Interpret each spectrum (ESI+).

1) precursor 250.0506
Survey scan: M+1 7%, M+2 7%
160.9669 999 "C3H6KO3S+"
250.0501 777 "C7H17KNO4S+ precursor"
115.9928 88 "C2H7KNS+"
142.9988 76
Interpretation: Ion formula C7H17KNO4S+; adduct and structure open. Another ion of the same compound would help confirm this. Eluted at 17.8 min. Energy setting: 35.

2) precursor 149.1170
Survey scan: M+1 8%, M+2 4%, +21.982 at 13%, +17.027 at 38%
73.0655 999 "C4H9O+"
59.0499 232 "C3H7O+"
121.0288 47
Interpretation: Likely formula C7H16O3 ([M+H]+, ion C7H17O3+). Likely class: Organooxygen compounds. Eluted at 16.4 min. Energy setting: 35.
Candidates for C7H16O3 [M+H]+, with the chance of each: 1-(1-methoxypropan-2-yloxy)propan-2-ol, COCC(C)OCC(C)O: 0.21; 2-(2-methoxypropoxy)propan-1-ol, COC(C)COC(C)CO: 0.03; other: 0.76

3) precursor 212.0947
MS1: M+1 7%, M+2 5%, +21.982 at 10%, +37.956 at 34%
212.0949 999 "C7H18NO4S+ precursor"
90.0918 75 "C4H12NO+"
123.0112 54 "C3H7O3S+"
168.0688 34 "C5H14NO3S+"
72.0815 21 "C4H10N+"
58.0660 7 "C3H8N+"
141.0215 5 "C3H9O4S+"
Interpretation: Ion formula C7H18NO4S+; adduct and structure open. Likely class: Organic sulfonic acids and derivatives. Eluted at 17.1 min. Energy setting: 35.

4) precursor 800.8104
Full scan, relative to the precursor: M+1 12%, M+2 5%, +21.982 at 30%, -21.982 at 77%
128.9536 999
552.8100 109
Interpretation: No confident match or formula. Eluted at 16.7 min. Energy setting: 35.

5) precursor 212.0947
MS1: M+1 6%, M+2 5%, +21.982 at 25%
212.0948 999 "C7H18NO4S+ precursor"
90.0918 67 "C4H12NO+"
123.0112 49 "C3H7O3S+"
168.0689 33 "C5H14NO3S+"
128.9536 30
72.0815 18 "C4H10N+"
141.0214 7 "C3H9O4S+"
58.0660 6 "C3H8N+"
Interpretation: Ion formula C7H18NO4S+; adduct and structure open. Likely class: Organic sulfonic acids and derivatives. Eluted at 16.7 min. Energy setting: 35.
Candidates for C7H17NO4S [M+H]+, with the chance of each: C[N+](C)(CCO)CCCS(=O)(=O)[O-]: 0.30; other: 0.70

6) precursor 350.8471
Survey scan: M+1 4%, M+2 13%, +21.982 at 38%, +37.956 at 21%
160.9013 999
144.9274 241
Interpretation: Not annotated. Eluted at 17.0 min. Energy setting: 35.

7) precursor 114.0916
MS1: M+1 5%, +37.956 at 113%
70.0660 999 "C4H8N+"
88.0764 576 "C4H10NO+"
62.0107 211
55.9565 182
Interpretation: Ion formula C6H12NO+; adduct and structure open. Eluted at 17.8 min. Energy setting: 35.
Candidates for C6H11NO [M+H]+, with the chance of each: 2,4,5-trimethyl-2,5-dihydro-1,3-oxazole, CC1=NC(C)OC1C: 0.14; other: 0.86

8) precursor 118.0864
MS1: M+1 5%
74.0608 999 "C3H8NO+"
80.0422 689
80.8704 663
64.0316 642 "C5H4+•"
Interpretation: Ion formula C5H12NO2+; adduct and structure open. Eluted at 16.1 min. Energy setting: 35.

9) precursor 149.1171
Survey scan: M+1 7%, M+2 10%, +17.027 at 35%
73.0655 999 "C4H9O+"
59.0499 228 "C3H7O+"
121.0290 61
Interpretation: Likely formula C7H16O3 ([M+H]+, ion C7H17O3+). Likely class: Organooxygen compounds. Eluted at 17.8 min. Energy setting: 35.
Candidates for C7H16O3 [M+H]+, with the chance of each: 1-(1-methoxypropan-2-yloxy)propan-2-ol, COCC(C)OCC(C)O: 0.21; 2-(2-methoxypropoxy)propan-1-ol, COC(C)COC(C)CO: 0.03; other: 0.76

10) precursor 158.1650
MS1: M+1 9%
89.1078 999 "C4H13N2+"
72.0815 754 "C4H10N+"
84.0814 571 "C5H10N+"
70.0659 469 "C4H8N+"
158.1638 219 "C8H20N3+ precursor"
95.0862 210
115.1233 158 "C6H15N2+"
98.0972 154 "C6H12N+"
141.1389 77 "C8H17N2+"
110.0971 70
58.0659 70 "C3H8N+"
102.0919 57
Interpretation: Likely formula C8H19N3 ([M+H]+, ion C8H20N3+). Likely class: Organonitrogen compounds. Eluted at 16.3 min. Energy setting: 35.
Candidates for C8H19N3 [M+H]+, with the chance of each: NCC=CCNCCCCN (in silico): 0.15; CNCCCNCC=CCN (in silico): 0.03; other: 0.82

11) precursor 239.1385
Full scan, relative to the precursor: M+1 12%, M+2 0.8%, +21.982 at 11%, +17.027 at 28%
193.1335 999 "C11H17N2O+"
239.1389 310 "C12H19N2O3+ precursor"
212.1279 217 "C11H18NO3+"
165.1387 178 "C10H17N2+"
221.1286 137 "C12H17N2O2+"
176.1068 86 "C11H14NO+"
164.1073 80 "C10H14NO+"
166.1229 72 "C10H16NO+"
56.0503 64 "C3H6N+"
148.1125 51 "C10H14N+"
Interpretation: Ion formula C12H19N2O3+; adduct and structure open. Likely class: Carboxylic acids and derivatives. Eluted at 15.8 min. Energy setting: 35.
Candidates for C12H18N2O3 [M+H]+, with the chance of each: O=C(O)C1C2CNCC(C2)C2CCCC(=O)N21: 0.04; 2-amino-6-(2-formyl-5-methylpyrrol-1-yl)hexanoic acid, Cc1ccc(C=O)n1CCCCC(N)C(=O)O (in silico): 0.04; O=C(O)C1CC2(CN1)CC1(CCCC1)NC2=O: 0.03; other: 0.89

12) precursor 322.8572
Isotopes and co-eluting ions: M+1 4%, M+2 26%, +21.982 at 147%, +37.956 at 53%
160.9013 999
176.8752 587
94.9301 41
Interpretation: Unknown. Eluted at 17.1 min. Energy setting: 35.

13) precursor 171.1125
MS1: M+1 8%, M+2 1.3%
171.1127 999 "C8H15N2O2+ precursor"
125.1075 341 "C7H13N2+"
89.0714 175 "C3H9N2O+"
72.0450 106 "C3H6NO+"
154.0861 42 "C8H12NO2+"
83.0859 40 "C6H11+"
114.0916 21 "C6H12NO+"
142.0863 19 "C7H12NO2+"
126.0916 18 "C7H12NO+"
108.0809 14 "C7H10N+"
Interpretation: Ion formula C8H15N2O2+; adduct and structure open. Eluted at 17.4 min. Energy setting: 35.
Candidates for C8H14N2O2 [M+H]+, with the chance of each: 1,5-diazecane-2,6-dione, O=C1CCCCNC(=O)CCN1: 0.10; other: 0.90

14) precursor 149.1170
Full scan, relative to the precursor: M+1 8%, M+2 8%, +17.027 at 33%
73.0655 999 "C4H9O+"
59.0500 281 "C3H7O+"
59.0526 44
Interpretation: Ion formula C7H17O3+; adduct and structure open. Likely class: Organooxygen compounds. Eluted at 17.4 min. Energy setting: 35.

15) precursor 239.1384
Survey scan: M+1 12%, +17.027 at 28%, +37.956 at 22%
193.1335 999 "C11H17N2O+"
239.1388 358 "C12H19N2O3+ precursor"
212.1278 238 "C11H18NO3+"
221.1285 160 "C12H17N2O2+"
165.1389 126 "C10H17N2+"
176.1075 96 "C11H14NO+"
194.1173 70 "C11H16NO2+"
148.1128 58 "C10H14N+"
166.1229 58 "C10H16NO+"
164.1071 57 "C10H14NO+"
212.9123 56
56.0503 52 "C3H6N+"
Interpretation: Ion formula C12H19N2O3+; adduct and structure open. Likely class: Carboxylic acids and derivatives. Eluted at 17.4 min. Energy setting: 35.
Candidates for C12H18N2O3 [M+H]+, with the chance of each: O=C(O)C1C2CNCC(C2)C2CCCC(=O)N21: 0.04; 2-amino-6-(2-formyl-5-methylpyrrol-1-yl)hexanoic acid, Cc1ccc(C=O)n1CCCCC(N)C(=O)O (in silico): 0.04; O=C(O)C1CC2(CN1)CC1(CCCC1)NC2=O: 0.03; other: 0.89

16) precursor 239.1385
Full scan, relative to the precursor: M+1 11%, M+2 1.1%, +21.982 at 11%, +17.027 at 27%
193.1337 999 "C11H17N2O+"
239.1387 359 "C12H19N2O3+ precursor"
212.1279 205 "C11H18NO3+"
176.1073 152 "C11H14NO+"
221.1277 134 "C12H17N2O2+"
165.1397 110 "C10H17N2+"
166.1239 89 "C10H16NO+"
194.1190 86 "C11H16NO2+"
148.1124 51 "C10H14N+"
164.1072 47 "C10H14NO+"
56.0505 43 "C3H6N+"
Interpretation: Ion formula C12H19N2O3+; adduct and structure open. Likely class: Carboxylic acids and derivatives. Eluted at 16.2 min. Energy setting: 35.
Candidates for C12H18N2O3 [M+H]+, with the chance of each: O=C(O)C1C2CNCC(C2)C2CCCC(=O)N21: 0.04; 2-amino-6-(2-formyl-5-methylpyrrol-1-yl)hexanoic acid, Cc1ccc(C=O)n1CCCCC(N)C(=O)O (in silico): 0.04; O=C(O)C1CC2(CN1)CC1(CCCC1)NC2=O: 0.03; other: 0.89

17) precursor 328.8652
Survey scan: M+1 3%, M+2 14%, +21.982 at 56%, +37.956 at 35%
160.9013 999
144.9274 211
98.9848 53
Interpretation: Not annotated. Eluted at 17.3 min. Energy setting: 35.

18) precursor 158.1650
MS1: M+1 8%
89.1078 999 "C4H13N2+"
84.0813 616 "C5H10N+"
72.0814 603 "C4H10N+"
70.0658 409 "C4H8N+"
158.1664 233 "C8H20N3+ precursor"
115.1231 168 "C6H15N2+"
98.0967 152 "C6H12N+"
95.0866 105
141.1399 63 "C8H17N2+"
110.0973 57
112.0766 56
86.0974 48 "C5H12N+"
Interpretation: Likely formula C8H19N3 ([M+H]+, ion C8H20N3+). Likely class: Organonitrogen compounds. Eluted at 15.9 min. Energy setting: 35.
Candidates for C8H19N3 [M+H]+, with the chance of each: NCC=CCNCCCCN (in silico): 0.15; CNCCCNCC=CCN (in silico): 0.03; other: 0.82

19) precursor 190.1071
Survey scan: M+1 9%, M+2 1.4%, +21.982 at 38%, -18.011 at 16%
116.0708 999 "C5H10NO2+"
98.0605 254 "C5H8NO+"
190.1080 191 "C8H16NO4+ precursor"
149.0236 110
Interpretation: Ion formula C8H16NO4+; adduct and structure open. Likely class: Carboxylic acids and derivatives. Eluted at 16.0 min. Energy setting: 35.

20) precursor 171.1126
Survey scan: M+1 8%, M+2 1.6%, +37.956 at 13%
171.1127 999 "C8H15N2O2+ precursor"
125.1075 312 "C7H13N2+"
89.0714 189 "C3H9N2O+"
72.0451 103 "C3H6NO+"
154.0867 36 "C8H12NO2+"
114.0914 29 "C6H12NO+"
83.0860 26 "C6H11+"
126.0913 22 "C7H12NO+"
153.1019 16 "C8H13N2O+"
Interpretation: Ion formula C8H15N2O2+; adduct and structure open. Eluted at 17.8 min. Energy setting: 35.
Candidates for C8H14N2O2 [M+H]+, with the chance of each: 1,5-diazecane-2,6-dione, O=C1CCCCNC(=O)CCN1: 0.10; other: 0.90

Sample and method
Sample origin: Mus musculus
Mass spectrometer: Thermo Q Exactive Orbitrap
Sample: treatment: 13C-glucose infusion of dam for 3 hours; material: fetal brain; genotype: wild type dam; time: embryonic day 10; health: normal pregnancy (euglycemic); chromatography: HILIC; SeQuant ZIC-HILIC (150 x 2.1mm,5um)
Title: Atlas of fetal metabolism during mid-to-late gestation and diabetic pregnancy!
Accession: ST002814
